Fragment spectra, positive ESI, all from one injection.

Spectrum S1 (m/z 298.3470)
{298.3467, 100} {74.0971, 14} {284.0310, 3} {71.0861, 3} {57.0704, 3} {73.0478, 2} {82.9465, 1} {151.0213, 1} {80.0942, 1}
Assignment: The ion is C20H44N+. Likely class: Organonitrogen compounds. It comes off at 10.5 min.
Fragment ions: 298.3467: C20H44N+ precursor | 74.0971: C4H12N+ | 71.0861: C5H11+ | 57.0704: C4H9+

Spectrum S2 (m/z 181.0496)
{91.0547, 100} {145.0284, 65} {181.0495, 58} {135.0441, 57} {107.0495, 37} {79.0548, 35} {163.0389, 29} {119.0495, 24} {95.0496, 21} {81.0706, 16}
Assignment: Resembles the [M+H]+ spectrum of Cantharidin (CC12C(=O)OC(=O)C1(C)C1CCC2O1, m/z 197.0808); the precursor differs by -CH4. That gives C9H8O4 ([M+H]+). Treat the relationship as a lead only. It comes off at 10.0 min.
Fragment ions: 181.0495: C9H9O4+ precursor | 163.0389: C9H7O3+ (H2O lost) | 135.0441: C8H7O2+ (CH2O2 lost) | 107.0495: C7H7O+ (C2H2O3 lost) | 95.0496: C6H7O+ (C3H2O3 lost) | 91.0547: C7H7+ (C2H2O4 lost) | 81.0706: C6H9+ (C3O4 lost) | 79.0548: C6H7+ (C3H2O4 lost)

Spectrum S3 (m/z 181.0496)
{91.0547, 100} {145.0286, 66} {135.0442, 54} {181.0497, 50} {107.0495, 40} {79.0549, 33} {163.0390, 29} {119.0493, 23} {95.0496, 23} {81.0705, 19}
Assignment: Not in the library, but it fragments like Cantharidin (CC12C(=O)OC(=O)C1(C)C1CCC2O1) offset by -16.0313 = -CH4. Formula C9H8O4, [M+H]+. Treat the relationship as a lead only. It comes off at 10.8 min.
Fragment ions: 181.0497: C9H9O4+ precursor | 163.0390: C9H7O3+ (H2O lost) | 135.0442: C8H7O2+ (CH2O2 lost) | 107.0495: C7H7O+ (C2H2O3 lost) | 95.0496: C6H7O+ (C3H2O3 lost) | 91.0547: C7H7+ (C2H2O4 lost) | 81.0705: C6H9+ (C3O4 lost) | 79.0549: C6H7+ (C3H2O4 lost)

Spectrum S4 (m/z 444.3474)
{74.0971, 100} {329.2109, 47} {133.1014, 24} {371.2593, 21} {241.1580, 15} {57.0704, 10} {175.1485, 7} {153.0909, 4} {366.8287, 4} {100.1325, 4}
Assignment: C28H46NO3+; most likely C28H45NO3 as [M+H]+. No structure assigned. It comes off at 10.7 min.
Structure candidates for C28H45NO3 [M+H]+, most likely first: CC(C)CNC(=O)CCC(C)C1CCC2C3C(=O)CC4CC(=O)CCC4(C)C3CCC12C (in silico): 0.15 | CC1CC2NC(=O)C=CC2(C)C2CCC3(C)C(C(C)CCC(=O)OC(C)(C)C)CCC3C12: 0.03 | something else: 0.82
Fragment ions: 371.2593: C24H35O3+ (C4H11N lost) | 329.2109: C21H29O3+ (C7H17N lost) | 175.1485: C13H19+ | 153.0909: C9H13O2+ | 133.1014: C10H13+ | 74.0971: C4H12N+ | 57.0704: C4H9+

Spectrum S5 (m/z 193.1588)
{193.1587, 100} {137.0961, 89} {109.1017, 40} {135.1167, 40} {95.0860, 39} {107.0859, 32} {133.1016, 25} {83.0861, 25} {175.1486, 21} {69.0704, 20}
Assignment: C13H21O+; most likely C13H20O as [M+H]+. No structure assigned. It comes off at 10.0 min.
Structure candidates for C13H20O [M+H]+, most likely first: beta-ionone, CC(=O)C=CC1=C(C)CCCC1(C)C: 0.29 | 2-methyl-3-(2,6,6-trimethylcyclohex-2-en-1-yl)prop-2-enal, CC(C=O)=CC1C(C)=CCCC1(C)C: 0.04 | 3a,6-dimethyl-6a-propan-2-yl-3,4-dihydro-1H-pentalen-2-one, CC1=CCC2(C)CC(=O)CC12C(C)C: 0.04 | CC(C)=C1CCC2(C)CC(=O)CC12C: 0.03 | something else: 0.60
Fragment ions: 193.1587: C13H21O+ precursor | 175.1486: C13H19+ (H2O lost) | 137.0961: C9H13O+ (C4H8 lost) | 135.1167: C10H15+ (C3H6O lost) | 133.1016: C10H13+ (C3H8O lost) | 109.1017: C8H13+ (C5H8O lost) | 107.0859: C8H11+ (C5H10O lost) | 95.0860: C7H11+ (C6H10O lost) | 83.0861: C6H11+ (C7H10O lost) | 69.0704: C5H9+ (C8H12O lost)

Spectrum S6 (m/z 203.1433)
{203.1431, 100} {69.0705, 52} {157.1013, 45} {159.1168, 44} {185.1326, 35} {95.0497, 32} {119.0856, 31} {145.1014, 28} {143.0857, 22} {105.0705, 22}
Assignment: The ion is C14H19O+. It comes off at 9.8 min.
Fragment ions: 203.1431: C14H19O+ precursor | 185.1326: C14H17+ (H2O lost) | 159.1168: C12H15+ (C2H4O lost) | 157.1013: C12H13+ (C2H6O lost) | 145.1014: C11H13+ (C3H6O lost) | 143.0857: C11H11+ (C3H8O lost) | 119.0856: C9H11+ (C5H8O lost) | 105.0705: C8H9+ (C6H10O lost) | 95.0497: C6H7O+ (C8H12 lost) | 69.0705: C5H9+ (C9H10O lost)

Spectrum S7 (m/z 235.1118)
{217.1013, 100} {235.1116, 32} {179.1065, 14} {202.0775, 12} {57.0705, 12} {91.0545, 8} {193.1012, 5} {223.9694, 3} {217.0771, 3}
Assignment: The ion is C17H15O+. It comes off at 9.9 min.
Fragment ions: 235.1116: C17H15O+ precursor | 217.1013: C17H13+ (H2O lost) | 202.0775: C16H10+• | 193.1012: C15H13+ (C2H2O lost) | 91.0545: C7H7+ (C10H8O lost)

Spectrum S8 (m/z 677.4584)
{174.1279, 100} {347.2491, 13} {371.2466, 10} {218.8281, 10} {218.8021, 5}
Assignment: No confident match or formula. It comes off at 9.8 min.

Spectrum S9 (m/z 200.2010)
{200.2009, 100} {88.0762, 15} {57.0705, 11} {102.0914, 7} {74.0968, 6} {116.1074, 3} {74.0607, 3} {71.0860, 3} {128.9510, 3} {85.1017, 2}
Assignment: C12H26NO+; most likely C12H25NO as [M+H]+. No structure assigned. Likely class: Fatty Acyls. It comes off at 10.0 min.
Structure candidates for C12H25NO [M+H]+, most likely first: Dodecanamide, CCCCCCCCCCCC(N)=O: 0.38 | N,N-Dimethyldecanamide, CCCCCCCCCC(=O)N(C)C: 0.06 | something else: 0.56
Fragment ions: 200.2009: C12H26NO+ precursor | 116.1074: C6H14NO+ (C6H12 lost) | 102.0914: C5H12NO+ (C7H14 lost) | 88.0762: C4H10NO+ (C8H16 lost) | 85.1017: C6H13+ (C6H13NO lost) | 74.0968: C4H12N+ (C8H14O lost) | 74.0607: C3H8NO+ (C9H18 lost) | 71.0860: C5H11+ (C7H15NO lost) | 57.0705: C4H9+ (C8H17NO lost)

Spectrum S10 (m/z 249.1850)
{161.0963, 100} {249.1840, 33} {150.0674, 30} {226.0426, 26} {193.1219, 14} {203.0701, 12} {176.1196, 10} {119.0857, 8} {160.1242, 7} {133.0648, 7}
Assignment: The ion is C16H25O2+. It comes off at 10.1 min.
Fragment ions: 249.1840: C16H25O2+ precursor | 193.1219: C12H17O2+ (C4H8 lost) | 161.0963: C11H13O+ (C5H12O lost) | 150.0674: C9H10O2+• | 133.0648: C9H9O+ (C7H16O lost) | 119.0857: C9H11+ (C7H14O2 lost)

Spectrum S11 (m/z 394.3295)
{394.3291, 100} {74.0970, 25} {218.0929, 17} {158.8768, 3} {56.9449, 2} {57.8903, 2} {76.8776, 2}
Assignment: Unassigned. It comes off at 10.2 min.

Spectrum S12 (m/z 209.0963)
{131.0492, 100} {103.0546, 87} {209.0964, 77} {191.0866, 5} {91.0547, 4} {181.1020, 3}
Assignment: C15H13O+; most likely C15H12O as [M+H]+. No structure assigned. It comes off at 9.8 min.
Structure candidates for C15H12O [M+H]+, most likely first: Chalcone, O=C(C=Cc1ccccc1)c1ccccc1: 0.09 | 3,3-diphenylprop-1-en-1-one, O=C=CC(c1ccccc1)c1ccccc1: 0.08 | something else: 0.83
Fragment ions: 209.0964: C15H13O+ precursor | 191.0866: C15H11+ (H2O lost) | 131.0492: C9H7O+ (C6H6 lost) | 103.0546: C8H7+ (C7H6O lost)

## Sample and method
Acquired on: Q Exactive HF
Preparation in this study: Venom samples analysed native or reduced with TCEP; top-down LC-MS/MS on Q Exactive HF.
Run type: pooled QC
Project: Top-down venomics of 12 turkish viper species
